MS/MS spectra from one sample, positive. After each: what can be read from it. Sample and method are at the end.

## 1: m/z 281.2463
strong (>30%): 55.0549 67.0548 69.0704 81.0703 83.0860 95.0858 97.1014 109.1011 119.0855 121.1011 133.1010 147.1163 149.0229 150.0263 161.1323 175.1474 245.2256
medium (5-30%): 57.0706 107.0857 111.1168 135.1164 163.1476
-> Ion formula C18H33O2+; adduct and structure open. Likely class: Fatty Acyls. (p = 1.00). Elutes at 696 s.
Peak formulas, by exact mass: 245.2256 C18H29+; 163.1476 C12H19+; 147.1163 C11H15+; 135.1164 C10H15+; 133.1010 C10H13+; 121.1011 C9H13+; 119.0855 C9H11+; 111.1168 C8H15+; 109.1011 C8H13+; 107.0857 C8H11+; 97.1014 C7H13+; 95.0858 C7H11+; 83.0860 C6H11+; 81.0703 C6H9+; 69.0704 C5H9+; 67.0548 C5H7+; 57.0706 C4H9+; 55.0549 C4H7+

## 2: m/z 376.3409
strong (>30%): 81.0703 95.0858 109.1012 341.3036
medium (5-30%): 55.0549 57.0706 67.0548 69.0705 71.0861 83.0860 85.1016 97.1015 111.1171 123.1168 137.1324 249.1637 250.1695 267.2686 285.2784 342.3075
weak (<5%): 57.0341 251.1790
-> C21H42O4, [M+NH4]+: MG 18:0 or an isomer (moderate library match). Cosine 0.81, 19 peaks. Elutes at 742 s.
Peak formulas, by exact mass: 341.3036 C21H41O3+; 285.2784 C18H37O2+; 267.2686 C18H35O+; 137.1324 C10H17+; 123.1168 C9H15+; 111.1171 C8H15+; 109.1012 C8H13+; 97.1015 C7H13+; 95.0858 C7H11+; 85.1016 C6H13+; 83.0860 C6H11+; 81.0703 C6H9+; 71.0861 C5H11+

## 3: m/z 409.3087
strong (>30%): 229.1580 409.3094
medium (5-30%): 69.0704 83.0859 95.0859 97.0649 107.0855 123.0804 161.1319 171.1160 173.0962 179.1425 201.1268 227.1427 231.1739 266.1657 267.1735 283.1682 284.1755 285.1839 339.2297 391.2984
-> Ion formula C28H41O2+; adduct and structure open. (p = 0.94). Elutes at 702 s.
Peak formulas, by exact mass: 409.3094 C28H41O2+ precursor; 391.2984 C28H39O+; 285.1839 C19H25O2+; 284.1755 C19H24O2+•; 283.1682 C19H23O2+; 267.1735 C19H23O+; 266.1657 C19H22O+•; 231.1739 C16H23O+; 229.1580 C16H21O+; 227.1427 C16H19O+; 201.1268 C14H17O+; 179.1425 C12H19O+; 173.0962 C12H13O+; 171.1160 C13H15+; 161.1319 C12H17+; 123.0804 C8H11O+; 107.0855 C8H11+; 97.0649 C6H9O+; 95.0859 C7H11+; 83.0859 C6H11+; 69.0704 C5H9+

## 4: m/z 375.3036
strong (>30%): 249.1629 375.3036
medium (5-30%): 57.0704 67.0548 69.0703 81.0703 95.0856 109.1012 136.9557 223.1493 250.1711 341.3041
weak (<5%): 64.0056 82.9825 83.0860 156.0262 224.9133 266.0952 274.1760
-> Ion formula C28H39+; adduct and structure open. (p = 0.95). Elutes at 726 s.
Peak formulas, by exact mass: 375.3036 C28H39+ precursor; 250.1711 C19H22+•; 249.1629 C19H21+; 109.1012 C8H13+; 95.0856 C7H11+; 83.0860 C6H11+; 81.0703 C6H9+; 69.0703 C5H9+; 67.0548 C5H7+; 57.0704 C4H9+

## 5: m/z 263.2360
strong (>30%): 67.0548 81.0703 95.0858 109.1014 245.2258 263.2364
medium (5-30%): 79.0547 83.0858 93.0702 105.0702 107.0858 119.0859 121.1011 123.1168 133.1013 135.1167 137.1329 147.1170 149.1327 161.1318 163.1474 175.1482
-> Ion formula C18H31O+; adduct and structure open. Likely class: Fatty Acyls. (p = 1.00). Elutes at 634 s.
Peak formulas, by exact mass: 263.2364 C18H31O+ precursor; 245.2258 C18H29+; 175.1482 C13H19+; 163.1474 C12H19+; 161.1318 C12H17+; 149.1327 C11H17+; 147.1170 C11H15+; 137.1329 C10H17+; 135.1167 C10H15+; 133.1013 C10H13+; 123.1168 C9H15+; 121.1011 C9H13+; 119.0859 C9H11+; 109.1014 C8H13+; 107.0858 C8H11+; 105.0702 C8H9+; 95.0858 C7H11+; 93.0702 C7H9+; 83.0858 C6H11+; 81.0703 C6H9+; 79.0547 C6H7+; 67.0548 C5H7+

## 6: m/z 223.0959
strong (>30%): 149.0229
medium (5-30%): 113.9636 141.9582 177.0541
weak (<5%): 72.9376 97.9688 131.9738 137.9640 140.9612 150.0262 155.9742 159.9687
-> Diethyl phthalate, CCOC(=O)c1ccccc1C(=O)OCC; C12H14O4, [M+H]+. No standard was run. Likely class: Benzene and substituted derivatives. (p = 0.95). Elutes at 871 s.
Peak formulas, by exact mass: 177.0541 C10H9O3+; 149.0229 C8H5O3+
Possible structures for C12H14O4 [M+H]+ (probability): Diethyl phthalate, CCOC(=O)c1ccccc1C(=O)OCC 0.95; something else 0.05

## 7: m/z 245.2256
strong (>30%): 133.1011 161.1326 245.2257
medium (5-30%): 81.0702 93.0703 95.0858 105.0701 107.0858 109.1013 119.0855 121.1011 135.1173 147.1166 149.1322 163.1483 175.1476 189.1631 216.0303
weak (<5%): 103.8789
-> Ion formula C18H29+; adduct and structure open. (p = 1.00). Elutes at 764 s.
Peak formulas, by exact mass: 245.2257 C18H29+ precursor; 189.1631 C14H21+; 175.1476 C13H19+; 163.1483 C12H19+; 161.1326 C12H17+; 149.1322 C11H17+; 147.1166 C11H15+; 135.1173 C10H15+; 133.1011 C10H13+; 121.1011 C9H13+; 119.0855 C9H11+; 109.1013 C8H13+; 107.0858 C8H11+; 105.0701 C8H9+; 95.0858 C7H11+; 93.0703 C7H9+; 81.0702 C6H9+

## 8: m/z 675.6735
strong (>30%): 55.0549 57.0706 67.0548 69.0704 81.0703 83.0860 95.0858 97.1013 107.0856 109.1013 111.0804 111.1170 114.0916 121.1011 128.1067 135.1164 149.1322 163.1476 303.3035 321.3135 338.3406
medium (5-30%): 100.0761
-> Ion formula C44H87N2O2+; adduct and structure open. Likely class: Fatty Acyls. (p = 0.99). Elutes at 822 s.
Peak formulas, by exact mass: 338.3406 C22H44NO+; 321.3135 C22H41O+; 303.3035 C22H39+; 163.1476 C12H19+; 149.1322 C11H17+; 135.1164 C10H15+; 128.1067 C7H14NO+; 121.1011 C9H13+; 114.0916 C6H12NO+; 111.1170 C8H15+; 111.0804 C7H11O+; 109.1013 C8H13+; 107.0856 C8H11+; 100.0761 C5H10NO+; 97.1013 C7H13+; 95.0858 C7H11+; 83.0860 C6H11+; 81.0703 C6H9+; 69.0704 C5H9+; 67.0548 C5H7+; 57.0706 C4H9+; 55.0549 C4H7+

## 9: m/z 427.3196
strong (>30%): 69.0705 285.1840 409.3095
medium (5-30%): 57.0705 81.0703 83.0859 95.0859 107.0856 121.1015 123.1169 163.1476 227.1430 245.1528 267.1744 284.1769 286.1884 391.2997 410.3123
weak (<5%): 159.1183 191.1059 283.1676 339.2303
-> Ion formula C28H43O3+; adduct and structure open. Likely class: Steroids and steroid derivatives. (p = 1.00). Elutes at 684 s.
Peak formulas, by exact mass: 409.3095 C28H41O2+; 391.2997 C28H39O+; 339.2303 C23H31O2+; 285.1840 C19H25O2+; 284.1769 C19H24O2+•; 283.1676 C19H23O2+; 267.1744 C19H23O+; 245.1528 C16H21O2+; 227.1430 C16H19O+; 191.1059 C12H15O2+; 163.1476 C12H19+; 123.1169 C9H15+; 121.1015 C9H13+; 107.0856 C8H11+; 95.0859 C7H11+; 83.0859 C6H11+; 81.0703 C6H9+; 69.0705 C5H9+; 57.0705 C4H9+

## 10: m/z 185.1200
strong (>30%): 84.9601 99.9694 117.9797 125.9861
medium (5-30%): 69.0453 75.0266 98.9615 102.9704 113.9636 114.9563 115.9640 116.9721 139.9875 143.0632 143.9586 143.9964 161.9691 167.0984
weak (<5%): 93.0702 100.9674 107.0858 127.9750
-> No confident match or formula. Elutes at 868 s.

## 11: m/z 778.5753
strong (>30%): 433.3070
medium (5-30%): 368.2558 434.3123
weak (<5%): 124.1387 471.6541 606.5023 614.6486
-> Not annotated. Elutes at 730 s.

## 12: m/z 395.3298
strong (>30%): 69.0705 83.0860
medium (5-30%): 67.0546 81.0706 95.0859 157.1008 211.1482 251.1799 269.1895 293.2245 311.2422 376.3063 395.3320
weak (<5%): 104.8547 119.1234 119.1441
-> Ion formula C28H43O+; adduct and structure open. Likely class: Steroids and steroid derivatives. (p = 1.00). Elutes at 786 s.
Peak formulas, by exact mass: 395.3320 C28H43O+ precursor; 269.1895 C19H25O+; 251.1799 C19H23+; 211.1482 C16H19+; 157.1008 C12H13+; 95.0859 C7H11+; 83.0860 C6H11+; 81.0706 C6H9+; 69.0705 C5H9+; 67.0546 C5H7+

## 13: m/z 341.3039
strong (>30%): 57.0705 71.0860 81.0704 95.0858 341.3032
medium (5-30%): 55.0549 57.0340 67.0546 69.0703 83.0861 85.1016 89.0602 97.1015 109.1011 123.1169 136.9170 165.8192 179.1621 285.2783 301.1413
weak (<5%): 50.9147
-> Ion formula C21H41O3+; adduct and structure open. Likely class: Glycerolipids. (p = 1.00). Elutes at 742 s.
Peak formulas, by exact mass: 341.3032 C21H41O3+ precursor; 285.2783 C18H37O2+; 123.1169 C9H15+; 109.1011 C8H13+; 97.1015 C7H13+; 95.0858 C7H11+; 85.1016 C6H13+; 83.0861 C6H11+; 81.0704 C6H9+; 71.0860 C5H11+; 69.0703 C5H9+; 67.0546 C5H7+; 57.0705 C4H9+; 57.0340 C3H5O+; 55.0549 C4H7+

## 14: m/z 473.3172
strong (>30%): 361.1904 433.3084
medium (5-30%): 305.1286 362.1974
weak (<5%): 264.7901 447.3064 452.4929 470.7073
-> Unknown. Elutes at 745 s.

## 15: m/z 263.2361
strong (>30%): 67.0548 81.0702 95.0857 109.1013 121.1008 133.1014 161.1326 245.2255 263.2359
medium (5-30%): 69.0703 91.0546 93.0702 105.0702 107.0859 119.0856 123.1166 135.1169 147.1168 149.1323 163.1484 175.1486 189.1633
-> Ion formula C18H31O+; adduct and structure open. (p = 1.00). Elutes at 694 s.
Peak formulas, by exact mass: 263.2359 C18H31O+ precursor; 245.2255 C18H29+; 189.1633 C14H21+; 175.1486 C13H19+; 163.1484 C12H19+; 161.1326 C12H17+; 149.1323 C11H17+; 147.1168 C11H15+; 135.1169 C10H15+; 133.1014 C10H13+; 123.1166 C9H15+; 121.1008 C9H13+; 119.0856 C9H11+; 109.1013 C8H13+; 107.0859 C8H11+; 105.0702 C8H9+; 95.0857 C7H11+; 93.0702 C7H9+; 91.0546 C7H7+; 81.0702 C6H9+; 69.0703 C5H9+; 67.0548 C5H7+

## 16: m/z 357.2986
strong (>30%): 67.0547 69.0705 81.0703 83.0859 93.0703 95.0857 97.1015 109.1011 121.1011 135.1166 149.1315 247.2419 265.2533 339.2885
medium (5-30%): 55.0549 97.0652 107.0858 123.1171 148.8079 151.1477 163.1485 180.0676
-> Lipid MG 18:1 (C21H40O4, [M+H]+); chains and positions are not fixed. (p = 0.94). Elutes at 680 s.
Peak formulas, by exact mass: 339.2885 C21H39O3+; 265.2533 C18H33O+; 247.2419 C18H31+; 163.1485 C12H19+; 151.1477 C11H19+; 149.1315 C11H17+; 135.1166 C10H15+; 123.1171 C9H15+; 121.1011 C9H13+; 109.1011 C8H13+; 107.0858 C8H11+; 97.1015 C7H13+; 97.0652 C6H9O+; 95.0857 C7H11+; 93.0703 C7H9+; 83.0859 C6H11+; 81.0703 C6H9+; 69.0705 C5H9+; 67.0547 C5H7+; 55.0549 C4H7+

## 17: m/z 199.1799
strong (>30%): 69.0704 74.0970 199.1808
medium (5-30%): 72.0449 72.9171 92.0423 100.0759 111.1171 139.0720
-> Tentative composition C11H23N2O+. (p = 0.81). Elutes at 732 s.
Peak formulas, by exact mass: 199.1808 C11H23N2O+ precursor; 111.1171 C8H15+; 100.0759 C5H10NO+; 74.0970 C4H12N+; 72.0449 C3H6NO+; 69.0704 C5H9+
Possible structures for C11H22N2O [M+H]+ (probability): N-(2,2,6,6-tetramethylpiperidin-4-yl)acetamide, CC(=O)NC1CC(C)(C)NC(C)(C)C1 0.14; 3-cyclohexyl-1,1-diethylurea, CCN(CC)C(=O)NC1CCCCC1 0.05; something else 0.81

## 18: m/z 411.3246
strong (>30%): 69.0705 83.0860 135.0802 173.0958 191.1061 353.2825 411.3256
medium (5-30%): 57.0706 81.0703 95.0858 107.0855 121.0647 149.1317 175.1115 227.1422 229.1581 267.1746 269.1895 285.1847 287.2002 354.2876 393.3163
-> Ion formula C28H43O2+; adduct and structure open. (p = 1.00). Elutes at 747 s.
Peak formulas, by exact mass: 411.3256 C28H43O2+ precursor; 393.3163 C28H41O+; 353.2825 C25H37O+; 287.2002 C19H27O2+; 285.1847 C19H25O2+; 269.1895 C19H25O+; 267.1746 C19H23O+; 229.1581 C16H21O+; 227.1422 C16H19O+; 191.1061 C12H15O2+; 175.1115 C12H15O+; 173.0958 C12H13O+; 149.1317 C11H17+; 135.0802 C9H11O+; 121.0647 C8H9O+; 107.0855 C8H11+; 95.0858 C7H11+; 83.0860 C6H11+; 81.0703 C6H9+; 69.0705 C5H9+; 57.0706 C4H9+

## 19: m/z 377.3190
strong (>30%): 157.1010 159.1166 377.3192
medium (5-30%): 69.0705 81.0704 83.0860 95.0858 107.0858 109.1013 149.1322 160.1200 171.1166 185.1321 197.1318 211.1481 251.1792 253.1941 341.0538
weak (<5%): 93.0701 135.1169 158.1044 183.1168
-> Ion formula C28H41+; adduct and structure open. (p = 0.99). Elutes at 667 s.
Peak formulas, by exact mass: 377.3192 C28H41+ precursor; 253.1941 C19H25+; 251.1792 C19H23+; 211.1481 C16H19+; 197.1318 C15H17+; 185.1321 C14H17+; 183.1168 C14H15+; 171.1166 C13H15+; 159.1166 C12H15+; 157.1010 C12H13+; 149.1322 C11H17+; 135.1169 C10H15+; 109.1013 C8H13+; 107.0858 C8H11+; 95.0858 C7H11+; 93.0701 C7H9+; 83.0860 C6H11+; 81.0704 C6H9+; 69.0705 C5H9+
Possible structures for C28H44O2 [M+H-2H2O]+ (probability): CC1=C(C=CC2=CCCC3(C)C2CCC3C(C)C=CC(C)C(C)C)CC(O)CC1O 0.06; CC(C)C(C)C=CC(C)C1CCC2C3=C(CCC21C)C1(C)CCC(O)CC1(O)C=C3 (in silico) 0.05; something else 0.89

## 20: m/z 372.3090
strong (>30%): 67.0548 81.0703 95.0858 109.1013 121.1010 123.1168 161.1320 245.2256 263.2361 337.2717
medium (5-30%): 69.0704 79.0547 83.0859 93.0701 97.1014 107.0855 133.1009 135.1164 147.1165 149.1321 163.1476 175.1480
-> Lipid MG 18:2 (C21H38O4, [M+NH4]+), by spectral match. Double-bond position and branching are not determined. Class: monoacylglycerol. Elutes at 644 s.
Peak formulas, by exact mass: 337.2717 C21H37O3+; 263.2361 C18H31O+; 245.2256 C18H29+; 175.1480 C13H19+; 163.1476 C12H19+; 161.1320 C12H17+; 149.1321 C11H17+; 147.1165 C11H15+; 135.1164 C10H15+; 133.1009 C10H13+; 123.1168 C9H15+; 121.1010 C9H13+; 109.1013 C8H13+; 107.0855 C8H11+; 97.1014 C7H13+; 95.0858 C7H11+; 93.0701 C7H9+; 83.0859 C6H11+; 81.0703 C6H9+; 79.0547 C6H7+

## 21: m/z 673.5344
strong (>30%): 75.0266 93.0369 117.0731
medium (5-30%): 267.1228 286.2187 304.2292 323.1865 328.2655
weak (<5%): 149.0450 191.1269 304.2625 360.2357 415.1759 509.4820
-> No confident match or formula. Elutes at 660 s.

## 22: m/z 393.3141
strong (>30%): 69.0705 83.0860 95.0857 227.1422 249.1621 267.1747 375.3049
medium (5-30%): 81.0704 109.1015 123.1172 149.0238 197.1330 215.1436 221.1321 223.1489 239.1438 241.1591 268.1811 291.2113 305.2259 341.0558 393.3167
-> Ion formula C28H41O+; adduct and structure open. Likely class: Steroids and steroid derivatives. (p = 0.96). Elutes at 712 s.
Peak formulas, by exact mass: 393.3167 C28H41O+ precursor; 375.3049 C28H39+; 305.2259 C23H29+; 291.2113 C22H27+; 268.1811 C19H24O+•; 267.1747 C19H23O+; 241.1591 C17H21O+; 239.1438 C17H19O+; 227.1422 C16H19O+; 223.1489 C17H19+; 221.1321 C17H17+; 215.1436 C15H19O+; 197.1330 C15H17+; 123.1172 C9H15+; 109.1015 C8H13+; 95.0857 C7H11+; 83.0860 C6H11+; 81.0704 C6H9+; 69.0705 C5H9+

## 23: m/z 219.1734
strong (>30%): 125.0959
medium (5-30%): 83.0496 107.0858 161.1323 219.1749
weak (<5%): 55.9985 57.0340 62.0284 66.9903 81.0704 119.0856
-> Ion formula C15H23O+; adduct and structure open. (p = 1.00). Elutes at 637 s.
Peak formulas, by exact mass: 219.1749 C15H23O+ precursor; 161.1323 C12H17+; 125.0959 C8H13O+; 119.0856 C9H11+; 107.0858 C8H11+; 83.0496 C5H7O+

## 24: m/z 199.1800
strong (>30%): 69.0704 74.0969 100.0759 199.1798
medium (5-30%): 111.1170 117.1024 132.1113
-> Ion C11H23N2O+, likely [M+H]+ of C11H22N2O; structure open. (p = 0.90). Elutes at 710 s.
Peak formulas, by exact mass: 199.1798 C11H23N2O+ precursor; 117.1024 C5H13N2O+; 111.1170 C8H15+; 100.0759 C5H10NO+; 74.0969 C4H12N+; 69.0704 C5H9+
Possible structures for C11H22N2O [M+H]+ (probability): 3-cyclohexyl-1,1-diethylurea, CCN(CC)C(=O)NC1CCCCC1 0.22; something else 0.78

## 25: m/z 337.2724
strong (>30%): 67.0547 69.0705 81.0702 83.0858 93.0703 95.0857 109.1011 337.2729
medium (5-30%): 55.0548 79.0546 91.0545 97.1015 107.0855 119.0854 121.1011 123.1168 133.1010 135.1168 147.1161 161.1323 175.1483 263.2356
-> Ion formula C21H37O3+; adduct and structure open. (p = 1.00). Elutes at 643 s.
Peak formulas, by exact mass: 337.2729 C21H37O3+ precursor; 263.2356 C18H31O+; 175.1483 C13H19+; 161.1323 C12H17+; 147.1161 C11H15+; 135.1168 C10H15+; 133.1010 C10H13+; 123.1168 C9H15+; 121.1011 C9H13+; 119.0854 C9H11+; 109.1011 C8H13+; 107.0855 C8H11+; 97.1015 C7H13+; 95.0857 C7H11+; 93.0703 C7H9+; 91.0545 C7H7+; 83.0858 C6H11+; 81.0702 C6H9+; 79.0546 C6H7+; 69.0705 C5H9+; 67.0547 C5H7+; 55.0548 C4H7+

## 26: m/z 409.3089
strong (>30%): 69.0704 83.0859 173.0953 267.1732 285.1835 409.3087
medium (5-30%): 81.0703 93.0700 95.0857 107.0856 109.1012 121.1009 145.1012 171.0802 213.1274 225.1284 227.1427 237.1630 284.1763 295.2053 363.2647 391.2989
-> Ion formula C28H41O2+; adduct and structure open. (p = 0.99). Elutes at 679 s.
Peak formulas, by exact mass: 409.3087 C28H41O2+ precursor; 391.2989 C28H39O+; 295.2053 C21H27O+; 285.1835 C19H25O2+; 284.1763 C19H24O2+•; 267.1732 C19H23O+; 237.1630 C18H21+; 227.1427 C16H19O+; 225.1284 C16H17O+; 213.1274 C15H17O+; 173.0953 C12H13O+; 171.0802 C12H11O+; 145.1012 C11H13+; 121.1009 C9H13+; 109.1012 C8H13+; 107.0856 C8H11+; 95.0857 C7H11+; 93.0700 C7H9+; 83.0859 C6H11+; 81.0703 C6H9+; 69.0704 C5H9+

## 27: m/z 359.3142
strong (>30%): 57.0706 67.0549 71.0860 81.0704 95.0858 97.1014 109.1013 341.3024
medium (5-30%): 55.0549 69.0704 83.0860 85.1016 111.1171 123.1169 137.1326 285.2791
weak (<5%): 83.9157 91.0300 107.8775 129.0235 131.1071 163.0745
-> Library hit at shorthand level: MG 18:0 | C21H42O4 | [M+H]+. Belongs to monoacylglycerol. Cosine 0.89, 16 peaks. Elutes at 731 s.
Peak formulas, by exact mass: 285.2791 C18H37O2+; 137.1326 C10H17+; 123.1169 C9H15+; 111.1171 C8H15+; 109.1013 C8H13+; 97.1014 C7H13+; 95.0858 C7H11+; 85.1016 C6H13+; 83.0860 C6H11+; 81.0704 C6H9+; 71.0860 C5H11+; 69.0704 C5H9+; 67.0549 C5H7+; 57.0706 C4H9+; 55.0549 C4H7+

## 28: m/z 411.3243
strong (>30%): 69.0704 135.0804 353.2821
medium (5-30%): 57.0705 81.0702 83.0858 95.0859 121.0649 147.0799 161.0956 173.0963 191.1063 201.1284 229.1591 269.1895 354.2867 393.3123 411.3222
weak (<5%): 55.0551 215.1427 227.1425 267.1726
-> Ion C28H43O2+, likely [M+H]+ of C28H42O2; structure open. (p = 0.86). Elutes at 726 s.
Peak formulas, by exact mass: 411.3222 C28H43O2+ precursor; 353.2821 C25H37O+; 269.1895 C19H25O+; 229.1591 C16H21O+; 227.1425 C16H19O+; 215.1427 C15H19O+; 191.1063 C12H15O2+; 173.0963 C12H13O+; 161.0956 C11H13O+; 147.0799 C10H11O+; 135.0804 C9H11O+; 121.0649 C8H9O+; 95.0859 C7H11+; 83.0858 C6H11+; 81.0702 C6H9+; 69.0704 C5H9+; 57.0705 C4H9+; 55.0551 C4H7+
Possible structures for C28H42O2 [M+H]+ (probability): CC(C)C(C)C=CC(C)C1CCC2C3=C(CCC21C)C1(C)CCC(O)CC1=CC3=O 0.10; something else 0.90

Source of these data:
The study covers: Bacteria, Fungi
MS platform: Q Exactive Plus
Study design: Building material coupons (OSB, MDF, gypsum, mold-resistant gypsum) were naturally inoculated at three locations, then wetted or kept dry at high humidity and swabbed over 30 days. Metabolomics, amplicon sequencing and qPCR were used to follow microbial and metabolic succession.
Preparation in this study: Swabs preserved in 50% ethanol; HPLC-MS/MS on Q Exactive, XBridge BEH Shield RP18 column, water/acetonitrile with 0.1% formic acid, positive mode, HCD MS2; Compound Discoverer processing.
Material: building material coupon swab
Setting: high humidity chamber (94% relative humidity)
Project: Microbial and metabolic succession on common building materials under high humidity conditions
